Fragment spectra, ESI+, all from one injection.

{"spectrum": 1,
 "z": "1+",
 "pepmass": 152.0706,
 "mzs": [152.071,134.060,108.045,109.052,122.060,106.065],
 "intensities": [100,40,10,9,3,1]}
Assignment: Likely formula C8H9NO2 ([M+H]+, ion C8H10NO2+). tR 51 s.
Assigned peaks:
- 108.045 C6H6NO+ (C2H4O lost)
- 109.052 C6H7NO+•
- 122.060 C7H8NO+ (CH2O lost)
- 134.060 C8H8NO+ (H2O lost)
- 152.071 C8H10NO2+ (precursor)
Candidates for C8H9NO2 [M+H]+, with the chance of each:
- 0.09 2-(4-hydroxyanilino)acetaldehyde, O=CCNc1ccc(O)cc1
- 0.05 2-(2-hydroxyanilino)acetaldehyde, O=CCNc1ccccc1O
- 0.86 not listed

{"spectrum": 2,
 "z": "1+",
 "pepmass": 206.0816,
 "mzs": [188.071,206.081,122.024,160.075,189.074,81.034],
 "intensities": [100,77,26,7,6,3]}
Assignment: Likely formula C11H11NO3 ([M+H]+, ion C11H12NO3+). tR 67 s.
Assigned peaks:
- 122.024 C6H4NO2+ (C5H8O lost)
- 160.075 C10H10NO+ (CH2O2 lost)
- 188.071 C11H10NO2+ (H2O lost)
- 206.081 C11H12NO3+ (precursor)
Candidates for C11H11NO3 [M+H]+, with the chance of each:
- 0.14 C#CCCC(=O)Nc1c(O)cccc1O (in silico)
- 0.05 3-[(4-hydroxyanilino)methylidene]oxolan-2-one, O=C1OCCC1=CNc1ccc(O)cc1
- 0.81 not listed

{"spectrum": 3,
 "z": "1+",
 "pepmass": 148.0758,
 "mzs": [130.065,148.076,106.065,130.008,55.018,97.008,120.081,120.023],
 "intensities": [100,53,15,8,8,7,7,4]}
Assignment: Likely formula C9H9NO ([M+H]+, ion C9H10NO+). tR 241 s.
Assigned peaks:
- 55.018 C3H3O+ (C6H7N lost)
- 106.065 C7H8N+ (C2H2O lost)
- 120.081 C8H10N+ (CO lost)
- 130.065 C9H8N+ (H2O lost)
- 148.076 C9H10NO+ (precursor)

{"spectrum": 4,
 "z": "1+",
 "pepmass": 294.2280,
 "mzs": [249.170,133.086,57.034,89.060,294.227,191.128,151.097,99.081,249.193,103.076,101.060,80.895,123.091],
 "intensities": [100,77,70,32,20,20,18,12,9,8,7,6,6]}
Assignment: The ion is best explained as C14H32NO5+. tR 313 s.
Assigned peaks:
- 57.034 C3H5O+
- 89.060 C4H9O2+
- 99.081 C6H11O+ (C8H21NO4 lost)
- 101.060 C5H9O2+ (C9H23NO3 lost)
- 103.076 C5H11O2+ (C9H21NO3 lost)
- 133.086 C6H13O3+ (C8H19NO2 lost)
- 151.097 C6H15O4+ (C8H17NO lost)
- 191.128 C9H19O4+ (C5H13NO lost)
- 249.170 C12H25O5+ (C2H7N lost)
- 294.227 C14H32NO5+ (precursor)

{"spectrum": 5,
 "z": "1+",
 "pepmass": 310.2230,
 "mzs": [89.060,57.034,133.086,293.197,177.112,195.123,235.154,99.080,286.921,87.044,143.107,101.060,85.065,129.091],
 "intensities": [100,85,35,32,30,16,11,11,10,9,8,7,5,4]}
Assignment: Likely formula C14H28O6 ([M+NH4]+, ion C14H32NO6+). tR 335 s.
Assigned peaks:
- 57.034 C3H5O+
- 85.065 C5H9O+
- 87.044 C4H7O2+
- 89.060 C4H9O2+
- 99.080 C6H11O+
- 101.060 C5H9O2+
- 129.091 C7H13O2+ (C7H19NO4 lost)
- 133.086 C6H13O3+ (C8H19NO3 lost)
- 143.107 C8H15O2+ (C6H17NO4 lost)
- 177.112 C8H17O4+ (C6H15NO2 lost)
- 195.123 C8H19O5+ (C6H13NO lost)
- 235.154 C11H23O5+ (C3H9NO lost)
- 293.197 C14H29O6+ (NH3 lost)
Candidates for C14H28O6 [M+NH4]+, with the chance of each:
- 0.07 2,3-dimethyl-1,4,7,10,13,16-hexaoxacyclooctadecane, CC1OCCOCCOCCOCCOCCOC1C
- 0.07 C=CCOCCCOCCOCCOCCOCCO (in silico)
- 0.05 CC1COCC(C)OCCOCCOCCOCCO1 (in silico)
- 0.03 CC1COCCOCCOCCOCCOC(C)CO1 (in silico)
- 0.78 not listed

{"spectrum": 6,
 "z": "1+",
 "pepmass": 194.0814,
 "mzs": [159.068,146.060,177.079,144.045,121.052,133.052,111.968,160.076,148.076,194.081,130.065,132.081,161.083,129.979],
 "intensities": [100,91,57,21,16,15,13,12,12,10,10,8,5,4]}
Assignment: Likely formula C10H11NO3 ([M+H]+, ion C10H12NO3+). tR 342 s.
Assigned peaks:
- 121.052 C7H7NO+•
- 130.065 C9H8N+ (CH2O2 + H2O lost)
- 132.081 C9H10N+ (CH2O3 lost)
- 133.052 C8H7NO+•
- 144.045 C9H6NO+ (CH6O2 lost)
- 146.060 C9H8NO+ (CH4O2 lost)
- 148.076 C9H10NO+ (CH2O2 lost)
- 159.068 C10H9NO+•
- 177.079 C10H11NO2+•
- 194.081 C10H12NO3+ (precursor)

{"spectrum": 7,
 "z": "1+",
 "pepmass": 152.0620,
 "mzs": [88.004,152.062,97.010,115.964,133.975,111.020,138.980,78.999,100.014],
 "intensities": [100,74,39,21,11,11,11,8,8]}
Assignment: Unknown. tR 351 s.

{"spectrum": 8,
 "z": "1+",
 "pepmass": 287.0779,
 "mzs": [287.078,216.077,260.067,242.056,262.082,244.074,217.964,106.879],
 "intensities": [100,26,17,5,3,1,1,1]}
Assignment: Likely formula C13H10N4O4 ([M+H]+, ion C13H11N4O4+). tR 353 s.
Assigned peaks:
- 216.077 C11H10N3O2+ (C2HNO2 lost)
- 242.056 C12H8N3O3+ (CH3NO lost)
- 260.067 C12H10N3O4+ (HCN lost)
- 287.078 C13H11N4O4+ (precursor)

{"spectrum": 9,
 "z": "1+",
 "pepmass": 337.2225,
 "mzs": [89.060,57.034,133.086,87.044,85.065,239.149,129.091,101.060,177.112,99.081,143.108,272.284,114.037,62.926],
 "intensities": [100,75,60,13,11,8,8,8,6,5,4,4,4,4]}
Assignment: Ion formula C16H33O7+; adduct and structure open. Class: Organooxygen compounds. tR 354 s.
Assigned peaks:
- 57.034 C3H5O+
- 85.065 C5H9O+
- 87.044 C4H7O2+
- 89.060 C4H9O2+
- 99.081 C6H11O+
- 101.060 C5H9O2+
- 129.091 C7H13O2+
- 133.086 C6H13O3+
- 143.108 C8H15O2+ (C8H18O5 lost)
- 177.112 C8H17O4+ (C8H16O3 lost)
- 239.149 C10H23O6+ (C6H10O lost)

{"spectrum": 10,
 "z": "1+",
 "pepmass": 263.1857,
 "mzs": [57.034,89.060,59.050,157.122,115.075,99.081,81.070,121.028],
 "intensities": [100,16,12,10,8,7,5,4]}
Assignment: Likely formula C13H26O5 ([M+H]+, ion C13H27O5+). tR 360 s.
Assigned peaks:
- 57.034 C3H5O+
- 59.050 C3H7O+
- 81.070 C6H9+ (C7H18O5 lost)
- 89.060 C4H9O2+ (C9H18O3 lost)
- 99.081 C6H11O+ (C7H16O4 lost)
- 115.075 C6H11O2+ (C7H16O3 lost)
- 157.122 C9H17O2+ (C4H10O3 lost)

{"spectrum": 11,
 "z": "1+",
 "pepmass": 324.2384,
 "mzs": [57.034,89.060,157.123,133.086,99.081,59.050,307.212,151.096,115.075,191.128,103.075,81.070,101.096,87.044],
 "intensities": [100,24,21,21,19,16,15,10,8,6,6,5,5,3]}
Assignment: Likely formula C15H30O6 ([M+NH4]+, ion C15H34NO6+). Class: Organooxygen compounds. tR 380 s.
Assigned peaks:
- 57.034 C3H5O+
- 59.050 C3H7O+
- 81.070 C6H9+
- 89.060 C4H9O2+
- 99.081 C6H11O+
- 101.096 C6H13O+
- 103.075 C5H11O2+
- 115.075 C6H11O2+
- 133.086 C6H13O3+ (C9H21NO3 lost)
- 151.096 C6H15O4+ (C9H19NO2 lost)
- 157.123 C9H17O2+ (C6H17NO4 lost)
- 191.128 C9H19O4+ (C6H15NO2 lost)
- 307.212 C15H31O6+ (NH3 lost)
Candidates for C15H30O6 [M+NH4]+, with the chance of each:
- 0.14 C=CCOCC(C)OCC(C)OCCOCCOCCO (in silico)
- 0.86 not listed

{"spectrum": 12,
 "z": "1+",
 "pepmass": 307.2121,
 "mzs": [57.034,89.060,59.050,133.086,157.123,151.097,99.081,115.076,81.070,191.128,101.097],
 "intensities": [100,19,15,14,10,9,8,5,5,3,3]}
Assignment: Ion formula probably C15H31O6+. tR 381 s.
Assigned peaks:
- 57.034 C3H5O+
- 59.050 C3H7O+
- 81.070 C6H9+
- 89.060 C4H9O2+
- 99.081 C6H11O+
- 115.076 C6H11O2+ (C9H20O4 lost)
- 133.086 C6H13O3+ (C9H18O3 lost)
- 151.097 C6H15O4+ (C9H16O2 lost)
- 157.123 C9H17O2+ (C6H14O4 lost)

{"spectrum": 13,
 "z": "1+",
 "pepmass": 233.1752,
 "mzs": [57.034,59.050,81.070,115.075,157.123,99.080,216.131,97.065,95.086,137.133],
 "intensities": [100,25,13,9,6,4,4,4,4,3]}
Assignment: Ion formula C12H25O4+; adduct and structure open. tR 386 s.
Assigned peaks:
- 57.034 C3H5O+ (C9H20O3 lost)
- 59.050 C3H7O+ (C9H18O3 lost)
- 81.070 C6H9+ (C6H16O4 lost)
- 97.065 C6H9O+ (C6H16O3 lost)
- 99.080 C6H11O+ (C6H14O3 lost)
- 115.075 C6H11O2+ (C6H14O2 lost)
- 157.123 C9H17O2+ (C3H8O2 lost)

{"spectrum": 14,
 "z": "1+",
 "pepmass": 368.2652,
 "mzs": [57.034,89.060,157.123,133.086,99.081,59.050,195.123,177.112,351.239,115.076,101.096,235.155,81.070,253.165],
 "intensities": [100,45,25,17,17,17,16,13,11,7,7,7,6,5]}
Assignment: Likely formula C17H34O7 ([M+NH4]+, ion C17H38NO7+). Class: Organooxygen compounds. tR 393 s.
Assigned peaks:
- 57.034 C3H5O+
- 59.050 C3H7O+
- 81.070 C6H9+
- 89.060 C4H9O2+
- 99.081 C6H11O+
- 101.096 C6H13O+
- 115.076 C6H11O2+
- 133.086 C6H13O3+
- 157.123 C9H17O2+
- 177.112 C8H17O4+ (C9H21NO3 lost)
- 195.123 C8H19O5+ (C9H19NO2 lost)
- 235.155 C11H23O5+ (C6H15NO2 lost)
- 253.165 C11H25O6+ (C6H13NO lost)
- 351.239 C17H35O7+ (NH3 lost)
Candidates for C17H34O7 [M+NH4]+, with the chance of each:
- 0.18 C=CCOCC(C)OCC(C)OCCOCCOCCOCCO (in silico)
- 0.82 not listed

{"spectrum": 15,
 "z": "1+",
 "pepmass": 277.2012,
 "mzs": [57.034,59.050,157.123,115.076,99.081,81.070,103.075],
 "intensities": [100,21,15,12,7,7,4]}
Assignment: Ion formula probably C14H29O5+. tR 408 s.
Assigned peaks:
- 57.034 C3H5O+
- 59.050 C3H7O+
- 81.070 C6H9+ (C8H20O5 lost)
- 99.081 C6H11O+ (C8H18O4 lost)
- 115.076 C6H11O2+ (C8H18O3 lost)
- 157.123 C9H17O2+ (C5H12O3 lost)

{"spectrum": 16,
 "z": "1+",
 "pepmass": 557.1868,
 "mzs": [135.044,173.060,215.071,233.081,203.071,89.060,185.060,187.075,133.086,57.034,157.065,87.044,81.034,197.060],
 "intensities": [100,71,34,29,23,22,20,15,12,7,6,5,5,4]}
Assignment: Ion formula probably C25H33O14+. tR 409 s.
Assigned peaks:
- 57.034 C3H5O+
- 81.034 C5H5O+
- 87.044 C4H7O2+
- 89.060 C4H9O2+
- 133.086 C6H13O3+
- 135.044 C8H7O2+
- 157.065 C11H9O+
- 173.060 C11H9O2+
- 185.060 C12H9O2+
- 187.075 C12H11O2+
- 203.071 C12H11O3+
- 215.071 C13H11O3+
- 233.081 C13H13O4+

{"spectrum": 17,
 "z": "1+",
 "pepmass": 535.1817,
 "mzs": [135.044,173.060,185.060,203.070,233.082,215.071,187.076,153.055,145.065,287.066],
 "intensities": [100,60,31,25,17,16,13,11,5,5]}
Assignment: Ion formula C26H31O12+; adduct and structure open. tR 409 s.
Assigned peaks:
- 135.044 C8H7O2+
- 145.065 C10H9O+
- 153.055 C8H9O3+
- 173.060 C11H9O2+
- 185.060 C12H9O2+
- 187.076 C12H11O2+
- 203.070 C12H11O3+
- 215.071 C13H11O3+
- 233.082 C13H13O4+

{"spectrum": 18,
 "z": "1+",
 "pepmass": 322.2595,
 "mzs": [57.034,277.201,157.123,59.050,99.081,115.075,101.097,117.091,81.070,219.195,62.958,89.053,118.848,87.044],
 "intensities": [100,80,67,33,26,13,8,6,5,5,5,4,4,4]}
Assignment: Formula only (level 4): ion C16H36NO5+; adduct uncertain. tR 412 s.
Assigned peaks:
- 57.034 C3H5O+
- 59.050 C3H7O+
- 81.070 C6H9+
- 87.044 C4H7O2+
- 99.081 C6H11O+
- 101.097 C6H13O+
- 115.075 C6H11O2+
- 117.091 C6H13O2+
- 157.123 C9H17O2+ (C7H19NO3 lost)
- 219.195 C12H27O3+ (C4H9NO2 lost)
- 277.201 C14H29O5+ (C2H7N lost)

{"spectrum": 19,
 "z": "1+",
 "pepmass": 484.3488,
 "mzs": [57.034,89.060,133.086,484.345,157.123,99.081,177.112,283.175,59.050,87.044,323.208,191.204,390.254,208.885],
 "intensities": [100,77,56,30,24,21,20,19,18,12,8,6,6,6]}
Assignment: Likely formula C23H46O9 ([M+NH4]+, ion C23H50NO9+). tR 417 s.
Assigned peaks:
- 57.034 C3H5O+
- 59.050 C3H7O+
- 87.044 C4H7O2+
- 89.060 C4H9O2+
- 99.081 C6H11O+
- 133.086 C6H13O3+
- 157.123 C9H17O2+
- 177.112 C8H17O4+
- 283.175 C12H27O7+
- 323.208 C15H31O7+ (C8H19NO2 lost)
- 484.345 C23H50NO9+ (precursor)
Candidates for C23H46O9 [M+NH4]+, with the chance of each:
- 0.15 C=CCOCC(C)OCC(C)OCC(C)OCC(C)OCCOCCOCCOCCO (in silico)
- 0.85 not listed

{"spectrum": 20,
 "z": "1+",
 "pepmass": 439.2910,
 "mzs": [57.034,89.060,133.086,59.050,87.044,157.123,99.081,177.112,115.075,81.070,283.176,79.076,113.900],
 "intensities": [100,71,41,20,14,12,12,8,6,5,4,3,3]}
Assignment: Ion formula C21H43O9+; adduct and structure open. Another ion of the same compound would help confirm this. tR 418 s.
Assigned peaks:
- 57.034 C3H5O+
- 59.050 C3H7O+
- 81.070 C6H9+
- 87.044 C4H7O2+
- 89.060 C4H9O2+
- 99.081 C6H11O+
- 115.075 C6H11O2+
- 133.086 C6H13O3+
- 157.123 C9H17O2+
- 177.112 C8H17O4+
- 283.176 C12H27O7+ (C9H16O2 lost)

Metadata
Mass spectrometer: Q Exactive
Method: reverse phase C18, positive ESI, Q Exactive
Extract: methanol-water 1:1
Material: Buns
Study: Burger ingredients common human diet
